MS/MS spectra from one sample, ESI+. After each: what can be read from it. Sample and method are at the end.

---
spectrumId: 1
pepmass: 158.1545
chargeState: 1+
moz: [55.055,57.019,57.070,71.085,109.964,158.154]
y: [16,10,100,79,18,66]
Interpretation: Peaks explained: 71.085 C5H11+, 57.070 C4H9+, 55.055 C4H7+. Ion formula C9H20NO+; adduct and structure open. Observed at 830 s.

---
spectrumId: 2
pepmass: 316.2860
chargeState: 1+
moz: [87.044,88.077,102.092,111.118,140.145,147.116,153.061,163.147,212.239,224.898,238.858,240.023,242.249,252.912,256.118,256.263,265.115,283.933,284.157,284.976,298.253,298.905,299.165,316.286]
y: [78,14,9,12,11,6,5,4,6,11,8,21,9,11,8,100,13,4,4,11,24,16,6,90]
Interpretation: Ion formula C18H38NO3+; adduct and structure open. Observed at 840 s.

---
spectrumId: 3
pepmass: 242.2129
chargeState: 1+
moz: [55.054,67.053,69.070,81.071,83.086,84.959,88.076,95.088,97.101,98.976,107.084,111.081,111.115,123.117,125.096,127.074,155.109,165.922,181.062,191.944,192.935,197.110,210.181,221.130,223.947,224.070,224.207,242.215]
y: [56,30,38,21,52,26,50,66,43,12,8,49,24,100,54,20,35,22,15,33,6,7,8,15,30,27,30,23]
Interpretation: Fragment formulas: 125.096 C8H13O+, 123.117 C9H15+, 55.054 C4H7+. Ion formula C14H28NO2+; adduct and structure open. Observed at 848 s.

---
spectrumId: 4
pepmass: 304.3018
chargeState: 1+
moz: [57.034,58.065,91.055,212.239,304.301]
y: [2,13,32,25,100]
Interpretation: Benzododecinium, CCCCCCCCCCCC[N+](C)(C)Cc1ccccc1 or a close isomer (C21H38N, [M]+). Likely class: Benzene and substituted derivatives. Observed at 867 s.
Candidates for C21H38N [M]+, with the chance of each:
  Benzododecinium, CCCCCCCCCCCC[N+](C)(C)Cc1ccccc1 (0.96)
  not listed (0.04)

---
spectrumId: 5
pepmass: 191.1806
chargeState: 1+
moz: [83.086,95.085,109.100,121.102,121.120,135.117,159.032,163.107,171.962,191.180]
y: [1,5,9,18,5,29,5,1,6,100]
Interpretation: Ion formula C14H23+; adduct and structure open. Observed at 884 s.
Candidates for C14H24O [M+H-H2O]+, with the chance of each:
  CC1(C)CCCC2(C)C(CO)=CCCC12 (0.10)
  not listed (0.90)

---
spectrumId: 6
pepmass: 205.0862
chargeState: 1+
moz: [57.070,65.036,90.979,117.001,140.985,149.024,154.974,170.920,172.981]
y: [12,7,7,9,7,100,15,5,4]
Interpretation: Ion formula C12H13O3+; adduct and structure open. Likely class: Benzene and substituted derivatives. Observed at 941 s.
Candidates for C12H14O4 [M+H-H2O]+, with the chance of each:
  Diethyl phthalate, CCOC(=O)c1ccccc1C(=O)OCC (0.30)
  Monobutyl phthalate, CCCCOC(=O)c1ccccc1C(=O)O (0.07)
  not listed (0.63)

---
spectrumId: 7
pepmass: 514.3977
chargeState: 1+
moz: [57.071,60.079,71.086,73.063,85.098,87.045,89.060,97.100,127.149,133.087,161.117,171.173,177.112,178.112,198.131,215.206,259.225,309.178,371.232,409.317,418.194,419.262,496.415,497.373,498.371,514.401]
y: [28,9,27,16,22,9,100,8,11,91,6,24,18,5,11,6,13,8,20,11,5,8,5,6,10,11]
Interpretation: Assigned ions: 133.087 C6H13O3+, 89.060 C4H9O2+, 71.086 C5H11+, 57.071 C4H9+. Likely formula C25H52O9 ([M+NH4]+, ion C25H56NO9+). Likely class: Organooxygen compounds. Observed at 963 s.
Candidates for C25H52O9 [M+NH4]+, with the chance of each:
  CCCCCCCCCOCCOCCOCCOCCOCCOCCOCCOCCO (0.46)
  CC(C)CCCCCCOCCOCCOCCOCCOCCOCCOCCOCCO (in silico) (0.03)
  not listed (0.51)

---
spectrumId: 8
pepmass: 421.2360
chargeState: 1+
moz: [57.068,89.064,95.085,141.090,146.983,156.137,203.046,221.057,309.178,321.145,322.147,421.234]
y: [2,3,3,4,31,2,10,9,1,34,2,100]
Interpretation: Fragments: 321.145 C12H27NaO6P+, 95.085 C7H11+. Likely formula C18H39O7P ([M+Na]+, ion C18H39NaO7P+). Likely class: Organic phosphoric acids and derivatives. Observed at 964 s.
Candidates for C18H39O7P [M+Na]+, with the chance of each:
  Tri(butoxyethyl)phosphate, CCCCOCCOP(=O)(OCCOCCCC)OCCOCCCC (0.17)
  not listed (0.83)

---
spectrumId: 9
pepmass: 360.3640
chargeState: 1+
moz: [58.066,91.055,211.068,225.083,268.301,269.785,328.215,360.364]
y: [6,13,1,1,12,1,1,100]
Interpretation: Cetalkonium, CCCCCCCCCCCCCCCC[N+](C)(C)Cc1ccccc1 or a close isomer (C25H46N, [M]+). Likely class: Benzene and substituted derivatives. Observed at 966 s.
Candidates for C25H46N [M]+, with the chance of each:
  Cetalkonium, CCCCCCCCCCCCCCCC[N+](C)(C)Cc1ccccc1 (0.96)
  not listed (0.04)

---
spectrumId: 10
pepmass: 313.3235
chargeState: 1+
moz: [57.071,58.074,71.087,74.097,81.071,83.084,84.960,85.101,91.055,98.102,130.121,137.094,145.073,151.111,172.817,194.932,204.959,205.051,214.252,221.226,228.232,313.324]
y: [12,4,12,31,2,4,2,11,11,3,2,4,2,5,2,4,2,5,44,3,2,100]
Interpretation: Assigned ions: 214.252 C14H32N+, 74.097 C4H12N+, 71.087 C5H11+. Likely formula C19H40N2O ([M+H]+, ion C19H41N2O+). Observed at 983 s.
Candidates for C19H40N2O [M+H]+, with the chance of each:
  1-butyl-3-tetradecylurea, CCCCCCCCCCCCCCNC(=O)NCCCC (0.30)
  not listed (0.70)

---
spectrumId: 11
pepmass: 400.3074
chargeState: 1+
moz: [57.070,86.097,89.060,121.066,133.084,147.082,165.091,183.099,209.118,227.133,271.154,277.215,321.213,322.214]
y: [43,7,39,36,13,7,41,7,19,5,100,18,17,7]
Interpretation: Ion formula C22H42NO5+; adduct and structure open. Likely class: Benzene and substituted derivatives. Observed at 989 s.

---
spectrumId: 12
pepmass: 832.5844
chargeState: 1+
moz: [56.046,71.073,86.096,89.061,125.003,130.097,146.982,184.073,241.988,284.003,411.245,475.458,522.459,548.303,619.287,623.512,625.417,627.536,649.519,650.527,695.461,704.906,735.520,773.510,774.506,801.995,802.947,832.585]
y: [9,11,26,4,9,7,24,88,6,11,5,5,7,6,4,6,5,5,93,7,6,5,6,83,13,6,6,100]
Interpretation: Main product ions: 773.510 C43H75NaO8P+, 86.096 C5H12N+. Ion formula C46H84NNaO8P+; adduct and structure open. Likely class: Glycerophospholipids. Observed at 991 s.

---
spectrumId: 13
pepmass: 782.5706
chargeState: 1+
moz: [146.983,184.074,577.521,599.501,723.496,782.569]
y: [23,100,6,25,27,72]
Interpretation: Ion formula C42H82NNaO8P+; adduct and structure open. Likely class: Glycerophospholipids. Observed at 992 s.

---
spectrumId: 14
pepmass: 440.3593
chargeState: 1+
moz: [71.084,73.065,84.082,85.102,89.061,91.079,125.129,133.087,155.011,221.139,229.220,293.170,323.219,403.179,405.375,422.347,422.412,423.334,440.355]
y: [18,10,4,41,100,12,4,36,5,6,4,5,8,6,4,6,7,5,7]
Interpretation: Assigned ions: 133.087 C6H13O3+, 89.061 C4H9O2+, 85.102 C6H13+, 73.065 C4H9O+. Likely formula C22H46O7 ([M+NH4]+, ion C22H50NO7+). Likely class: Organooxygen compounds. Observed at 994 s.
Candidates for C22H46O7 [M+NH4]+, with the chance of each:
  CCCCCCCCCCOCCOCCOCCOCCOCCOCCO (0.49)
  not listed (0.51)

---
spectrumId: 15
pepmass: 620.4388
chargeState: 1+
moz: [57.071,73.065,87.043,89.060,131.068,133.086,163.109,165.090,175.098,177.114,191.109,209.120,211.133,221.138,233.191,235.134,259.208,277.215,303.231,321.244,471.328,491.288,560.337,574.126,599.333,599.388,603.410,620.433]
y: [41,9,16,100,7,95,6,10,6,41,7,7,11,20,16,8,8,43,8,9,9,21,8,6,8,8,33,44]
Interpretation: Peaks explained: 133.086 C6H13O3+, 89.060 C4H9O2+. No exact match. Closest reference: Nonoxynol-9, CCCCCCCCCc1ccc(OCCOCCOCCOCCOCCOCCOCCOCCOCCO)cc1 ([M+NH4]+ 634.4525), shifted by -14.0157 (-CH2). That gives C32H58O10 ([M+NH4]+). Treat the relationship as a lead only. Observed at 997 s.

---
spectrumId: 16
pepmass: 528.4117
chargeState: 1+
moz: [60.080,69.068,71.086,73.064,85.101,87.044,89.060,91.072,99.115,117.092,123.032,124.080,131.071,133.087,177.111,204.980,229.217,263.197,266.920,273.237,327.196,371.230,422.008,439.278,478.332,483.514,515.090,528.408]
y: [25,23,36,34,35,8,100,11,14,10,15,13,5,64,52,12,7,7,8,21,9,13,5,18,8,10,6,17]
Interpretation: Fragment formulas: 133.087 C6H13O3+, 89.060 C4H9O2+, 71.086 C5H11+. Ion formula C26H58NO9+; adduct and structure open. Likely class: Organooxygen compounds. Observed at 997 s.

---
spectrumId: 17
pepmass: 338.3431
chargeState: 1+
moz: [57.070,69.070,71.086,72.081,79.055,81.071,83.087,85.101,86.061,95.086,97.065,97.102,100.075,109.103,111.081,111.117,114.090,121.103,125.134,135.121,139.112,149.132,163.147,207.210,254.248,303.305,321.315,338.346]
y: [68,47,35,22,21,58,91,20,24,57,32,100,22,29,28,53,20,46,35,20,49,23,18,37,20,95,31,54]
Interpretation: C22H43NO, [M+H]+: FA 22:1 amide or an isomer (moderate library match). Belongs to fatty acid amide. Observed at 1008 s.

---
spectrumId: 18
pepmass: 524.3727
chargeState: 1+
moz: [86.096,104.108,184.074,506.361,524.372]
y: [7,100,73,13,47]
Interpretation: Main product ions: 506.361 C26H53NO6P+, 184.074 C5H15NO4P+, 104.108 C5H14NO+, 86.096 C5H12N+. [M+H]+ of LPC 18:0, C26H54NO7P (rule-based lipid annotation). The spectrum gives chain length, not branching or attachment site. Observed at 1013 s.

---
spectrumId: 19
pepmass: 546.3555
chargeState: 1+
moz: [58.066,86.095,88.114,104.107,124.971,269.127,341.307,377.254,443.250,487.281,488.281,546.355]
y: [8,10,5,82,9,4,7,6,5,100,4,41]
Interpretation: Fragment formulas: 487.281 C23H45NaO7P+, 104.107 C5H14NO+. C26H54NO7P, [M+Na]+: LPC 18:0 or an isomer (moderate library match). Branching and the place of the chain on the backbone are not determined. Class: lysophosphatidylcholine. Observed at 1014 s.

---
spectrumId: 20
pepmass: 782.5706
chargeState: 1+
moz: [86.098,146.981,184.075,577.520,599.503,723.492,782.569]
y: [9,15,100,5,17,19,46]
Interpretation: Ion formula C42H82NNaO8P+; adduct and structure open. Likely class: Glycerophospholipids. Observed at 1022 s.

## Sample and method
Species: Mus musculus
MS platform: 6545 Q-TOF LC/MS
Preparation in this study: BALF extracted with chloroform-methanol-water (1:3:1); LC-MS/MS on Agilent 6545 Q-TOF, Poroshell 120 SB-C18 column (2.1 x 100 mm, 2.7 um), positive electrospray.
This injection: latitude and longitude as deposited: 40.00 N, 83.02 W; treatment: IL-10 engineered extracellular vesicles; health: ARDS (acute respiratory distress syndrome); material: bronchoalveolar lavage fluid; extract: chloroform-methanol-water (1:3:1)
Data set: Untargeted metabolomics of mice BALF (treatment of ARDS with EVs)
